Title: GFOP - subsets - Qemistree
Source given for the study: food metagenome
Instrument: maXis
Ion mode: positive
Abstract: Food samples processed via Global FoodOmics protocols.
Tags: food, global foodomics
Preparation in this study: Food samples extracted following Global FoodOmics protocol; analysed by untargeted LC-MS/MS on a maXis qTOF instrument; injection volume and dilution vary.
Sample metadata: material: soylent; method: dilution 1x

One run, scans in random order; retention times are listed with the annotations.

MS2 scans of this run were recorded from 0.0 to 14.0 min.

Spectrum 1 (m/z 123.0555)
78.0355 25 C5H4N+ (loss of CH3NO)
79.0420 6
80.0511 100 C5H6N+ (loss of HNCO)
81.0516 6
96.0444 43 C5H6NO+ (loss of HCN)
97.0508 5
105.0434 9 C6H5N2+ (loss of H2O)
106.0307 6
123.0561 85 precursor
Result: [M+H]+ of C6H6N2O: Nicotinamide, NC(=O)c1cccnc1. Class: Pyridines and derivatives. Retention time: 0.36 min.
Ranked candidates for C6H6N2O [M+H]+: Nicotinamide, NC(=O)c1cccnc1, p=91% | something else, p=9%

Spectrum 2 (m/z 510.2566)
130.0478 22
136.0762 17 C8H10NO+
147.0765 56 C5H11N2O3+
169.1334 26 C9H17N2O+
197.1262 17
223.1063 100
251.1021 27 C12H15N2O4+
260.1588 24 C11H22N3O4+
329.1848 23
508.7529 30
Result: Ion C23H36N5O8+, likely [M+H]+ of C23H35N5O8; structure open. Class: Polypeptides. Retention time: 2.52 min.
Ranked candidates for C23H35N5O8 [M+H]+: CC(C)CC(NC(=O)C(Cc1ccc(O)cc1)NC(=O)C(N)CO)C(=O)NC(CCC(N)=O)C(=O)O (in silico), p=8% | CCC(C)C(NC(=O)C(Cc1ccc(O)cc1)NC(=O)C(N)CO)C(=O)NC(CCC(N)=O)C(=O)O (in silico), p=4% | something else, p=88%

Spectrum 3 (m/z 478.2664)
86.0960 12 C5H12N+
120.0807 100 C8H10N+
130.0496 32 C5H8NO3+
147.0758 84 C5H11N2O3+
184.0595 9 C8H10NO4+
201.0875 25 C8H13N2O4+
218.1136 62 C8H16N3O4+
233.1652 89 C14H21N2O+
234.1678 18
261.1595 38 C15H21N2O2+
Result: Ion C23H36N5O6+, likely [M+H]+ of C23H35N5O6; structure open. Class: Polypeptides. Retention time: 3.01 min.
Ranked candidates for C23H35N5O6 [M+H]+: CCC(C)C(NC(=O)C(N)Cc1ccccc1)C(=O)NC(C)C(=O)NC(CCC(N)=O)C(=O)O (in silico), p=8% | CC(C)CC(NC(=O)C(N)Cc1ccccc1)C(=O)NC(C)C(=O)NC(CCC(N)=O)C(=O)O (in silico), p=5% | something else, p=87%

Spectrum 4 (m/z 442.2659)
120.0800 20 C8H10N+
130.0517 12 C5H8NO3+
147.0755 42 C5H11N2O3+
171.1498 23 C9H19N2O+
189.0861 7 C7H13N2O4+
227.1051 7
242.0994 33 C18H12N+
243.1014 8
244.1297 100 C10H18N3O4+
245.1331 12
Result: Ion C20H36N5O6+, likely [M+H]+ of C20H35N5O6; structure open. Retention time: 0.67 min.
Ranked candidates for C20H35N5O6 [M+H]+: CC(C)C(N)C(=O)NC(C(=O)N1CCCC1C(=O)NC(CCC(N)=O)C(=O)O)C(C)C (in silico), p=17% | CCC(C)C(NC(=O)C(C)(C)N)C(=O)N1CCCC1C(=O)NC(CCC(N)=O)C(=O)O (in silico), p=3% | something else, p=80%

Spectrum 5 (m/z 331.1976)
86.0971 41 C5H12N+
129.1018 15 C6H13N2O+
130.0500 100 C5H8NO3+
136.0628 27
143.1194 19 C7H15N2O+
147.0762 83 C5H11N2O3+
157.1354 20 C8H17N2O+
169.0976 17 C8H13N2O2+
196.0588 24
218.1126 20 C8H16N3O4+
Result: Ion C14H27N4O5+, likely [M+H]+ of C14H26N4O5; structure open. Retention time: 0.43 min.
Ranked candidates for C14H26N4O5 [M+H]+: Ala-Leu-Gln, CC(C)CC(NC(=O)C(C)N)C(=O)NC(CCC(N)=O)C(=O)O, p=24% | Ala-Ile-Gln, CCC(C)C(NC(=O)C(C)N)C(=O)NC(CCC(N)=O)C(=O)O, p=11% | something else, p=65%

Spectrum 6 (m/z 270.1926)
98.0592 17 C5H8NO+
138.1282 11 C9H16N+
141.1019 12 C7H13N2O+
166.1221 10 C10H16NO+
183.1496 66 C10H19N2O+ (loss of C2H5N3O)
184.1517 8
211.1434 100 C11H19N2O2+ (loss of CH5N3)
212.1453 14
253.1667 8 C12H21N4O2+ (loss of NH3)
270.1907 22 precursor
Result: Ion C12H24N5O2+, likely [M+H]+ of C12H23N5O2; structure open. Class: Carboxylic acids and derivatives. Retention time: 0.72 min.
Ranked candidates for C12H23N5O2 [M+H]+: cyclo(L-Leu-Arg), CC(C)CC1NC(=O)C(CCCNC(=N)N)NC1=O, p=44% | CCC(C)C1NC(=O)C(CCCNC(=N)N)NC1=O (in silico), p=7% | something else, p=49%

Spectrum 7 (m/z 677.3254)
147.0766 9 C5H11N2O3+
155.0812 11 C7H11N2O2+
218.1127 7
242.1133 21
285.1550 7
295.1392 10
313.1501 22
459.2199 100
460.2245 28
677.3237 9 precursor
Result: Ion C30H45N8O10+, likely [M+H]+ of C30H44N8O10; structure open. Class: Polypeptides. Retention time: 2.82 min.
Ranked candidates for C30H44N8O10 [M+H]+: CC(N)C(=O)NC(Cc1ccccc1)C(=O)N1CCCC1C(=O)NCC(=O)NC(CO)C(=O)NC(C)C(=O)NC(CCC(N)=O)C(=O)O (in silico), p=18% | something else, p=82%

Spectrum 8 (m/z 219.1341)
60.0475 32
86.0975 100 C5H12N+
87.1000 8
90.0543 9 C3H8NO2+
95.0502 14 C6H7O+
98.0243 23 C4H4NO2+
124.0764 43 C7H10NO+ (loss of C2H9NO3)
132.1009 47 C6H14NO2+ (loss of C3H5NO2)
142.0860 12 C7H12NO2+ (loss of C2H7NO2)
173.1297 15 C8H17N2O2+ (loss of CH2O2)
Result: Ion C9H19N2O4+, likely [M+H]+ of C9H18N2O4; structure open. Class: Carboxylic acids and derivatives. Retention time: 0.54 min.

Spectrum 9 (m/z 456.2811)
70.0668 5 C4H8N+
86.0975 4 C5H12N+
130.0496 12 C5H8NO3+
147.0762 38 C5H11N2O3+
185.1657 8 C10H21N2O+
227.1028 8 C10H15N2O4+
244.1290 100 C10H18N3O4+
245.1324 13
385.2186 5
Result: Ion C21H38N5O6+, likely [M+H]+ of C21H37N5O6; structure open. Retention time: 0.91 min.

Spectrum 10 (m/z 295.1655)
91.0549 12 C7H7+
119.0488 19 C8H7O+
136.0757 100 C8H10NO+
137.0782 10
Result: H-Tyr-Leu-OH, CC(C)CC(NC(=O)C(N)Cc1ccc(O)cc1)C(=O)O or a close isomer (C15H22N2O4, [M+H]+). Class: Carboxylic acids and derivatives. Retention time: 2.16 min.
Ranked candidates for C15H22N2O4 [M+H]+: H-Tyr-Leu-OH, CC(C)CC(NC(=O)C(N)Cc1ccc(O)cc1)C(=O)O, p=41% | H-Tyr-Ile-OH, CCC(C)C(NC(=O)C(N)Cc1ccc(O)cc1)C(=O)O, p=9% | something else, p=50%

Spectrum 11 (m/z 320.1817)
86.0975 14 C5H12N+
98.0601 12 C5H8NO+
116.0710 100 C5H10NO2+
132.1017 14 C6H14NO2+
143.0800 22 C6H11N2O2+
158.1007 10
161.0919 30 C6H13N2O3+
189.0872 13 C7H13N2O4+
197.1291 10 C10H17N2O2+
233.1505 14 C10H21N2O4+ (loss of C3H5NO2)
Result: Ion C13H26N3O6+, likely [M+H]+ of C13H25N3O6; structure open. Class: Carboxylic acids and derivatives. Retention time: 0.74 min.
Ranked candidates for C13H25N3O6 [M+H]+: Ser-Thr-Ile, CCC(C)C(NC(=O)C(NC(=O)C(N)CO)C(C)O)C(=O)O, p=10% | Ser-Thr-Leu, CC(C)CC(NC(=O)C(NC(=O)C(N)CO)C(C)O)C(=O)O, p=10% | something else, p=80%
